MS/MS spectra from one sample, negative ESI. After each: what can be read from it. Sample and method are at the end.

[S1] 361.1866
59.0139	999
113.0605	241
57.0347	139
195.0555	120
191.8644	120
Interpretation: Composition C17H29O8-; not identified further. (p = 0.98). Eluted at 1.6 min. CE 30.

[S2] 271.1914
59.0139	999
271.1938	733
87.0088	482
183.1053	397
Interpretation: Composition C15H27O4-; not identified further. (p = 0.99). Eluted at 1.7 min. CE 30.

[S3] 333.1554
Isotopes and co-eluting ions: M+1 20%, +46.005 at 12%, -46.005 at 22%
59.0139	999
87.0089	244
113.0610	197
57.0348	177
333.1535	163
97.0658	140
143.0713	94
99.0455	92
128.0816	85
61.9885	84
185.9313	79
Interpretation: Composition C15H25O8-; not identified further. (p = 0.98). Eluted at 1.2 min. CE 30.

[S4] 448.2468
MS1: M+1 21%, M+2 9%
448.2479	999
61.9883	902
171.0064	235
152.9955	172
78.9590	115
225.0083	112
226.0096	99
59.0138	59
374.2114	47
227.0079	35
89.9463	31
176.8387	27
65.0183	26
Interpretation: No confident match or formula. Eluted at 1.2 min. CE 30.

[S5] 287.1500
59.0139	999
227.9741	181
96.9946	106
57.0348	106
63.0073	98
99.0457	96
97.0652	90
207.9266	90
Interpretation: Composition C14H23O6-; not identified further. (p = 0.97). Eluted at 1.7 min. CE 30.

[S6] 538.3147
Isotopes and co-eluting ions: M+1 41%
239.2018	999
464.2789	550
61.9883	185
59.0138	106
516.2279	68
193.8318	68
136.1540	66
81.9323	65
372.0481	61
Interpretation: Composition C25H49NO9P-; not identified further. Class: Glycerophospholipids. (p = 0.94). Eluted at 1.8 min. CE 30.

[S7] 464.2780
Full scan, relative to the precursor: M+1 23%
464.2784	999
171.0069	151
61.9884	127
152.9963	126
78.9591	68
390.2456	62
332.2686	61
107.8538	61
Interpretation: Ion formula probably C22H43NO7P-. Class: Glycerophospholipids. (p = 0.86). Eluted at 2.0 min. CE 30.

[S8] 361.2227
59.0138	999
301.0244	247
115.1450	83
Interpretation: Composition C18H33O7-; not identified further. (p = 0.93). Eluted at 1.5 min. CE 30.

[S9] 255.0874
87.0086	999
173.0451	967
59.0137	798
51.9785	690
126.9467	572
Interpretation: Composition C12H15O6-; not identified further. (p = 0.90). Eluted at 1.2 min. CE 30.

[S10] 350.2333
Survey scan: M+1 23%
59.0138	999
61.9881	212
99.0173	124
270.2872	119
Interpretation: Composition C20H32NO4-; not identified further. (p = 0.94). Eluted at 1.7 min. CE 30.

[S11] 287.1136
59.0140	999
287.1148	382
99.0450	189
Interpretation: Composition C13H19O7-; not identified further. (p = 0.95). Eluted at 1.6 min. CE 30.

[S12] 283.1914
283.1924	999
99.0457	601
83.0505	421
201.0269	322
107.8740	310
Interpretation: Composition C16H27O4-; not identified further. (p = 0.93). Eluted at 1.8 min. CE 30.

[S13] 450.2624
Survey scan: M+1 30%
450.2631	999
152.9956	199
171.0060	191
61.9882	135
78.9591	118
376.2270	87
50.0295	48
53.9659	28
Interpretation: Ion formula probably C21H41NO7P-. (p = 0.76). Eluted at 1.5 min. CE 30.

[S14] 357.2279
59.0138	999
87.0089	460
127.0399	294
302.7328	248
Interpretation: Composition C19H33O6-; not identified further. (p = 0.92). Eluted at 1.8 min. CE 30.

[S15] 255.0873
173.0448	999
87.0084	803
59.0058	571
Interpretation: Composition C12H15O6-; not identified further. (p = 0.94). Eluted at 1.7 min. CE 30.

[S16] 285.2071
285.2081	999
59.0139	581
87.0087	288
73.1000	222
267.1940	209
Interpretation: Composition C16H29O4-; not identified further. (p = 1.00). Eluted at 1.8 min. CE 30.

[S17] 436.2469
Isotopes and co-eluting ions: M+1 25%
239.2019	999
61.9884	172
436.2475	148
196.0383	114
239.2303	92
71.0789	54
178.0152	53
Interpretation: [M-H]- of LPE 15:1, C20H40NO7P (rule-based lipid annotation). Double-bond position and branching are not determined. Eluted at 2.0 min. CE 30.

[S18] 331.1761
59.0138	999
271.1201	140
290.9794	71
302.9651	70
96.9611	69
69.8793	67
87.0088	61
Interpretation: Composition C16H27O7-; not identified further. (p = 0.98). Eluted at 1.7 min. CE 30.

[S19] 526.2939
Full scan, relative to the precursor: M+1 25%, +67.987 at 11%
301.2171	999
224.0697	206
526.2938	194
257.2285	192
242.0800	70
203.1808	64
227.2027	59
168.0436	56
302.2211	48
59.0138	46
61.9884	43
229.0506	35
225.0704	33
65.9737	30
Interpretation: Composition C27H45NO7P-; not identified further. Class: Glycerophospholipids. (p = 0.99). Eluted at 1.8 min. CE 30.

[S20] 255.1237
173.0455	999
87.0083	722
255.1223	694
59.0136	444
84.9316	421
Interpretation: Composition C13H19O5-; not identified further. (p = 0.96). Eluted at 1.7 min. CE 30.

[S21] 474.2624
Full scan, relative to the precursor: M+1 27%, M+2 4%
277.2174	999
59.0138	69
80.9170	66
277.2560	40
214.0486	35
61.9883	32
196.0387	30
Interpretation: Lipid: LPE 18:3 (C23H42NO7P, [M-H]-). The chain is known only by its carbons and double bonds. Eluted at 2.0 min. CE 30.

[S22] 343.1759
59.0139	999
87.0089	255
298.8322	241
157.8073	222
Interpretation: Composition C17H27O7-; not identified further. (p = 0.96). Eluted at 1.7 min. CE 30.

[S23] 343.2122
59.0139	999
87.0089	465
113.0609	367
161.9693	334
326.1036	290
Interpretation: Composition C18H31O6-; not identified further. (p = 0.93). Eluted at 1.6 min. CE 30.

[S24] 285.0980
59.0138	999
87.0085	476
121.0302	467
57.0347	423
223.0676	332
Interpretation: Composition C13H17O7-; not identified further. (p = 0.91). Eluted at 1.8 min. CE 30.

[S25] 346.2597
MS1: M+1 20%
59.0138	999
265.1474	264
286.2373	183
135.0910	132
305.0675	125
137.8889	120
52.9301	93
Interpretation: Composition C18H36NO5-; not identified further. (p = 1.00). Eluted at 1.4 min. CE 30.

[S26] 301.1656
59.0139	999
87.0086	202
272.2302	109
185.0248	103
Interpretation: Composition C15H25O6-; not identified further. (p = 0.98). Eluted at 1.9 min. CE 30.

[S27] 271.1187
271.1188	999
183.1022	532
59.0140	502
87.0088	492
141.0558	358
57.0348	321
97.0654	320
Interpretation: Composition C13H19O6-; not identified further. (p = 0.99). Eluted at 1.8 min. CE 30.

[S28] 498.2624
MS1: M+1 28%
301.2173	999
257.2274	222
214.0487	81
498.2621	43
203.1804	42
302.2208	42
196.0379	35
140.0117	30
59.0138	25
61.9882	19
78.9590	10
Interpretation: Level 3: LPE 20:5 | C25H42NO7P | [M-H]-. Double-bond position and branching are not determined. Eluted at 1.8 min. CE 30.

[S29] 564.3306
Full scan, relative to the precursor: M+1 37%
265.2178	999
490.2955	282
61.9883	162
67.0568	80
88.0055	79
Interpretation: Composition C27H51NO9P-; not identified further. Class: Glycerophospholipids. (p = 0.99). Eluted at 2.0 min. CE 30.

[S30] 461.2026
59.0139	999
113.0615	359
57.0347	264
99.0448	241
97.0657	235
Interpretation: Composition C21H33O11-; not identified further. (p = 0.99). Eluted at 2.0 min. CE 30.

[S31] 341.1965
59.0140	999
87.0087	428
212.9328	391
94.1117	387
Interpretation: Composition C18H29O6-; not identified further. (p = 0.94). Eluted at 1.8 min. CE 30.
Ranked candidates for C17H28O4 [M+HCOO]-: tanacetol B, C=C1CC(OC(C)=O)C=C(C)CCC(C(C)(C)O)CC1O (5%) | C=C1CCC=C(COC(C)=O)CCC(C(C)C)C(O)C1O (5%) | not listed (90%)

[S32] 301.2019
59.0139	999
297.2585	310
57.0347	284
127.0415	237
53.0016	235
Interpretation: Composition C16H29O5-; not identified further. (p = 0.95). Eluted at 1.3 min. CE 30.

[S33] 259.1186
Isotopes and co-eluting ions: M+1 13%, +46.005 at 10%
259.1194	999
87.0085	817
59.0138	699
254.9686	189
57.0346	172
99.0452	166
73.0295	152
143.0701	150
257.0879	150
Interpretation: Composition C12H19O6-; not identified further. (p = 1.00). Eluted at 1.7 min. CE 30.

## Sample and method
Organism: Caenorhabditis elegans
MS platform: Thermo Orbitrap ID-X Tribrid
Preparation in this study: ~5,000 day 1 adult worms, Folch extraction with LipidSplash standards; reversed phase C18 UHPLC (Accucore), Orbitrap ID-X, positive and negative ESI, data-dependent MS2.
Method: negative mode lipidomics, C18
Material: whole worms (day 1 adults)
Time: day 1 adult
Genotype: wild type
Medium: NGM plates with OP50, 51 mM NaCl
Title: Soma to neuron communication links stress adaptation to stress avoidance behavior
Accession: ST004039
